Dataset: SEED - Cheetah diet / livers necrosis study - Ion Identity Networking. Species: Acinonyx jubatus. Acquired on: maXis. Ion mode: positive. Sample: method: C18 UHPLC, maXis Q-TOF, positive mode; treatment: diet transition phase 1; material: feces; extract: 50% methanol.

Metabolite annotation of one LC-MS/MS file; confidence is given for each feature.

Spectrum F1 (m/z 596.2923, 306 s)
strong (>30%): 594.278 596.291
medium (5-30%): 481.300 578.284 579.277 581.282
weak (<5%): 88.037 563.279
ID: Best formula C31H36F3N7O2 as [M+H]+; not identified further.
Peak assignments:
  481.300 C28H37F2N5+•
  563.279 C30H35F2N7O2+•
  578.284 C31H35F3N7O+ loss of H2O
  596.291 C31H37F3N7O2+ precursor

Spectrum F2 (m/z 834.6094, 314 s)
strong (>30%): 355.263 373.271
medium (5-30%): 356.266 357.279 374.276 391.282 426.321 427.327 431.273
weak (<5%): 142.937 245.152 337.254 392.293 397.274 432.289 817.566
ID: Ion formula C48H84NO10+; adduct and structure open. Likely class: Steroids and steroid derivatives. Confidence 0.97.
Peak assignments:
  355.263 C24H35O2+
  373.271 C24H37O3+
  391.282 C24H39O4+
  392.293 C27H38NO+
  426.321 C24H44NO5+
  431.273 C33H35+

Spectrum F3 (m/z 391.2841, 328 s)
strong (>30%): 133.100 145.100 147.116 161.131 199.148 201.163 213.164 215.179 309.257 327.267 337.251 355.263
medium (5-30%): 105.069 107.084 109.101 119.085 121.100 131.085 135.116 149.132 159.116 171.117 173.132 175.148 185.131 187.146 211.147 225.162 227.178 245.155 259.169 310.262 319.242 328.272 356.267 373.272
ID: [M+H]+ of 12-Ketolithocholic acid (C24H38O4); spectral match. CC(CCC(=O)O)C1CCC2C3CCC4CC(O)CCC4(C)C3CC(=O)C12C. Compound class: Lipids and lipid-like molecules / Steroids and steroid derivatives.
Peak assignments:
  105.069 C8H9+
  107.084 C8H11+
  109.101 C8H13+
  119.085 C9H11+
  131.085 C10H11+
  133.100 C10H13+
  135.116 C10H15+
  145.100 C11H13+
  147.116 C11H15+
  149.132 C11H17+
  159.116 C12H15+
  161.131 C12H17+
  171.117 C13H15+
  173.132 C13H17+
  185.131 C14H17+
  187.146 C14H19+
  199.148 C15H19+
  201.163 C15H21+
  211.147 C16H19+
  213.164 C16H21+
  215.179 C16H23+
  227.178 C17H23+
  259.169 C17H23O2+
  309.257 C23H33+ loss of CH6O4
  327.267 C23H35O+ loss of CH2O2 + H2O
  337.251 C24H33O+ loss of 3 H2O
  373.272 C24H37O3+ loss of H2O

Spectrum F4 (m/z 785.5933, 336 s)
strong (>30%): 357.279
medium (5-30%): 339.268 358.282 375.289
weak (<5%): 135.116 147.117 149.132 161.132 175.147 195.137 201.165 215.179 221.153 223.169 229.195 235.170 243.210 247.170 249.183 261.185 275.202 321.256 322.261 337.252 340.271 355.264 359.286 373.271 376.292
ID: Ion formula C48H81O8+; adduct and structure open. Likely class: Steroids and steroid derivatives. Confidence 1.00.
Peak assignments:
  357.279 C24H37O2+
  375.289 C24H39O3+
Ranked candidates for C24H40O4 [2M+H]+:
  ChenoDeoxyCholic acid, CC(CCC(=O)O)C1CCC2C3C(O)CC4CC(O)CCC4(C)C3CCC12C: 0.30
  Hyodeoxycholic acid, CC(CCC(=O)O)C1CCC2C3CC(O)C4CC(O)CCC4(C)C3CCC12C: 0.06
  not listed: 0.64

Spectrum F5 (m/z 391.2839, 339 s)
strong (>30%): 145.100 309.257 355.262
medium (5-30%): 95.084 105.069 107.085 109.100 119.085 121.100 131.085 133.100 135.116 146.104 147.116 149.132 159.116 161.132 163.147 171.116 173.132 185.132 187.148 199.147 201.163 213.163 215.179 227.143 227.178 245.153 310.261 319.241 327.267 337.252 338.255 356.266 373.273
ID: [M+H]+ of 12-Ketolithocholic acid (C24H38O4); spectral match. CC(CCC(=O)O)C1CCC2C3CCC4CC(O)CCC4(C)C3CC(=O)C12C. Class: Lipids and lipid-like molecules > Steroids and steroid derivatives.
Peak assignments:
  95.084 C7H11+
  105.069 C8H9+
  107.085 C8H11+
  109.100 C8H13+
  119.085 C9H11+
  121.100 C9H13+
  131.085 C10H11+
  133.100 C10H13+
  135.116 C10H15+
  145.100 C11H13+
  147.116 C11H15+
  149.132 C11H17+
  159.116 C12H15+
  161.132 C12H17+
  163.147 C12H19+
  171.116 C13H15+
  173.132 C13H17+
  185.132 C14H17+
  187.148 C14H19+
  199.147 C15H19+
  201.163 C15H21+
  213.163 C16H21+
  215.179 C16H23+
  227.178 C17H23+
  245.153 C16H21O2+
  309.257 C23H33+ loss of CH6O4
  319.241 C24H31+ loss of H8O4
  327.267 C23H35O+ loss of CH2O2 + H2O
  337.252 C24H33O+ loss of 3 H2O
  355.262 C24H35O2+ loss of 2 H2O
  373.273 C24H37O3+ loss of H2O

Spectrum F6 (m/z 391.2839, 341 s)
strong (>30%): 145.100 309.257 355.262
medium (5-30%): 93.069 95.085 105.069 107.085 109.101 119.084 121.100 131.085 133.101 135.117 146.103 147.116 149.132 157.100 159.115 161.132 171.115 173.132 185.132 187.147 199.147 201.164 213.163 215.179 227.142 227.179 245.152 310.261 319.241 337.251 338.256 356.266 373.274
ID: [M+H]+, C24H38O4, CC(CCC(=O)O)C1CCC2C3CCC4CC(O)CCC4(C)C3CC(=O)C12C, 12-Ketolithocholic acid [level 2] No standard was run, so an isomer is possible. Compound class: Steroids and steroid derivatives.
Peak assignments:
  93.069 C7H9+
  95.085 C7H11+
  105.069 C8H9+
  107.085 C8H11+
  109.101 C8H13+
  119.084 C9H11+
  121.100 C9H13+
  131.085 C10H11+
  133.101 C10H13+
  135.117 C10H15+
  145.100 C11H13+
  147.116 C11H15+
  149.132 C11H17+
  157.100 C12H13+
  159.115 C12H15+
  161.132 C12H17+
  171.115 C13H15+
  173.132 C13H17+
  185.132 C14H17+
  187.147 C14H19+
  199.147 C15H19+
  201.164 C15H21+
  213.163 C16H21+
  215.179 C16H23+
  227.179 C17H23+
  245.152 C16H21O2+
  309.257 C23H33+ loss of CH6O4
  319.241 C24H31+ loss of H8O4
  337.251 C24H33O+ loss of 3 H2O
  355.262 C24H35O2+ loss of 2 H2O

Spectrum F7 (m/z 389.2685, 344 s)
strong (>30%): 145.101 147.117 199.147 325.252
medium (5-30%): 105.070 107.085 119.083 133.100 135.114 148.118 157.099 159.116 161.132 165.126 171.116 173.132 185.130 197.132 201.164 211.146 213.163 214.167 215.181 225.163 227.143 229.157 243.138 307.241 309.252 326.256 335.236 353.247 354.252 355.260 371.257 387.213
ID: Ion formula C24H37O4+; adduct and structure open. Likely class: Steroids and steroid derivatives. Confidence 1.00.
Peak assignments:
  105.070 C8H9+
  107.085 C8H11+
  133.100 C10H13+
  145.101 C11H13+
  147.117 C11H15+
  159.116 C12H15+
  161.132 C12H17+
  165.126 C11H17O+
  171.116 C13H15+
  173.132 C13H17+
  197.132 C15H17+
  199.147 C15H19+
  201.164 C15H21+
  213.163 C16H21+
  225.163 C17H21+
  229.157 C16H21O+
  307.241 C23H31+ loss of CH6O4
  325.252 C23H33O+ loss of CH2O2 + H2O
  335.236 C24H31O+ loss of 3 H2O
  353.247 C24H33O2+ loss of 2 H2O
  371.257 C24H35O3+ loss of H2O

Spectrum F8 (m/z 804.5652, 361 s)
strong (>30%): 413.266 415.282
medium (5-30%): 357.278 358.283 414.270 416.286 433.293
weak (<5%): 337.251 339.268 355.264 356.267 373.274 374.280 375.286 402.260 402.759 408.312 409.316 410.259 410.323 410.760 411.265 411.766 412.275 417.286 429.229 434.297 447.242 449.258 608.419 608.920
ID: No confident match or formula.

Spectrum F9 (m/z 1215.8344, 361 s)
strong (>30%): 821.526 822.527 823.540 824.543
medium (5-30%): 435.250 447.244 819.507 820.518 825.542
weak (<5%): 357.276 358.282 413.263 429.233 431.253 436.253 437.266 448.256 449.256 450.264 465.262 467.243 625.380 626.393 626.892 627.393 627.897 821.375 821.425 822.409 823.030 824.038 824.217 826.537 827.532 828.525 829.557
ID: No annotation.

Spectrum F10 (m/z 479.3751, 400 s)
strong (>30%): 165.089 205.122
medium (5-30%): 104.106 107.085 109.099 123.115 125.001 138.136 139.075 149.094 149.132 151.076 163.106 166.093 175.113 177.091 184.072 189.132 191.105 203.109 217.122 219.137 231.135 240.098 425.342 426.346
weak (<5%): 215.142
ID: C29H51O5+; most likely C29H50O5 as [M+H]+. No structure assigned. Likely class: Prenol lipids. Confidence 0.94.
Peak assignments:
  107.085 C8H11+
  123.115 C9H15+
  139.075 C8H11O2+
  149.132 C11H17+
  165.089 C10H13O2+
  177.091 C11H13O2+
  184.072 C9H12O4+•
  191.105 C12H15O2+
  205.122 C13H17O2+
  215.142 C15H19O+
  217.122 C14H17O2+
  219.137 C14H19O2+
Ranked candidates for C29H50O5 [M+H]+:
  Cc1c(C)c2c(c(C)c1O)CCC(C)(CCCC(C)CCCC(C)(O)CCC(O)C(C)(C)O)O2: 0.29
  Cc1c(C)c2c(c(C)c1O)CCC(C)(CCCC(CO)CCCC(CO)CCCC(C)CO)O2: 0.09
  CCC(O)C(O)CCC(C)(O)CCCC(C)CCCC1(C)CCc2c(C)c(O)c(C)c(C)c2O1: 0.08
  not listed: 0.54

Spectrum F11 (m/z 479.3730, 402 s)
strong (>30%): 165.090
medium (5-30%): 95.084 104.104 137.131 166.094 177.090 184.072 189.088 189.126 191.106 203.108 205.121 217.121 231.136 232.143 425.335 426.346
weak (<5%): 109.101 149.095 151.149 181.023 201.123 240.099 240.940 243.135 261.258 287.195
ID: C29H51O5+; most likely C29H50O5 as [M+H]+. No structure assigned. Likely class: Prenol lipids. Confidence 0.94.
Peak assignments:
  95.084 C7H11+
  109.101 C8H13+
  137.131 C10H17+
  165.090 C10H13O2+
  177.090 C11H13O2+
  184.072 C9H12O4+•
  189.126 C13H17O+
  191.106 C12H15O2+
  205.121 C13H17O2+
  217.121 C14H17O2+
Ranked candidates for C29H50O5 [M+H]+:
  Cc1c(C)c2c(c(C)c1O)CCC(C)(CCCC(C)CCCC(C)(O)CCC(O)C(C)(C)O)O2: 0.29
  Cc1c(C)c2c(c(C)c1O)CCC(C)(CCCC(CO)CCCC(CO)CCCC(C)CO)O2: 0.09
  CCC(O)C(O)CCC(C)(O)CCCC(C)CCCC1(C)CCc2c(C)c(O)c(C)c(C)c2O1: 0.08
  not listed: 0.54

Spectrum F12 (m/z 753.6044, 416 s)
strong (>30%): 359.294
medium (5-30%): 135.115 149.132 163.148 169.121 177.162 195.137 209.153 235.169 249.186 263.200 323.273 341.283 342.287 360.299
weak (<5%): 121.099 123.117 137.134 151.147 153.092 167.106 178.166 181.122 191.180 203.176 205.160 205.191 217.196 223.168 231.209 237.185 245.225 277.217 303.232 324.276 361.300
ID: Ion formula C48H81O6+; adduct and structure open. Likely class: Steroids and steroid derivatives. Confidence 1.00.
Peak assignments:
  135.115 C10H15+
  149.132 C11H17+
  163.148 C12H19+
  169.121 C10H17O2+
  177.162 C13H21+
  181.122 C11H17O2+
  195.137 C12H19O2+
  209.153 C13H21O2+
  223.168 C14H23O2+
  235.169 C15H23O2+
  263.200 C17H27O2+
  323.273 C24H35+
  341.283 C24H37O+
  359.294 C24H39O2+

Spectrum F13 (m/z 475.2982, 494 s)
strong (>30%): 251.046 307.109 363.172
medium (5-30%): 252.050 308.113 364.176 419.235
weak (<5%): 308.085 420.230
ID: C28H44O4P+; most likely C28H43O4P as [M+H]+. No structure assigned. Likely class: Organic phosphoric acids and derivatives. Confidence 0.90.
Peak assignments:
  251.046 C12H12O4P+
  307.109 C16H20O4P+
Ranked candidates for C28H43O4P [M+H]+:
  bis(2,4-ditert-butylphenyl) hydrogen phosphate, CC(C)(C)c1ccc(OP(=O)(O)Oc2ccc(C(C)(C)C)cc2C(C)(C)C)c(C(C)(C)C)c1: 0.30
  bis(2,6-ditert-butylphenyl) hydrogen phosphate, CC(C)(C)c1cccc(C(C)(C)C)c1OP(=O)(O)Oc1c(C(C)(C)C)cccc1C(C)(C)C: 0.07
  CC(C)(C)CC(C)(C)c1ccc(OP(=O)(O)Oc2ccc(C(C)(C)CC(C)(C)C)cc2)cc1: 0.04
  bis(3,5-ditert-butylphenyl) hydrogen phosphate, CC(C)(C)c1cc(OP(=O)(O)Oc2cc(C(C)(C)C)cc(C(C)(C)C)c2)cc(C(C)(C)C)c1: 0.03
  not listed: 0.56

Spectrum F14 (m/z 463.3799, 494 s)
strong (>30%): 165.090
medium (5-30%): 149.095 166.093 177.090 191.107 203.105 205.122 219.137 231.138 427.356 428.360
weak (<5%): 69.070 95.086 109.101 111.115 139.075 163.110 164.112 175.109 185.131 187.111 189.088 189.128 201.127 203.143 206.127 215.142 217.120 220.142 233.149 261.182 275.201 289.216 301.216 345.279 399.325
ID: C29H51O4+; most likely C29H50O4 as [M+H]+. No structure assigned. Likely class: Prenol lipids. Confidence 0.97.
Peak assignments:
  149.095 C10H13O+
  165.090 C10H13O2+
  177.090 C11H13O2+
  203.105 C13H15O2+
  205.122 C13H17O2+
  217.120 C14H17O2+
  219.137 C14H19O2+
  427.356 C29H47O2+ loss of 2 H2O
Ranked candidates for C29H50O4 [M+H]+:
  Cc1c(C)c2c(c(C)c1O)CCC(C)(CCCC(C)CCCC(C)(O)CCCC(C)(C)O)O2: 0.22
  Cc1c(C)c2c(c(C)c1O)CCC(C)(CCCC(C)CC(O)CC(C)CCCC(C)(C)O)O2: 0.05
  CC1=C(C)C(=O)C(CCC(C)(O)CCCC(C)CCCC(C)CCCC(C)CO)=C(C)C1=O: 0.04
  not listed: 0.69
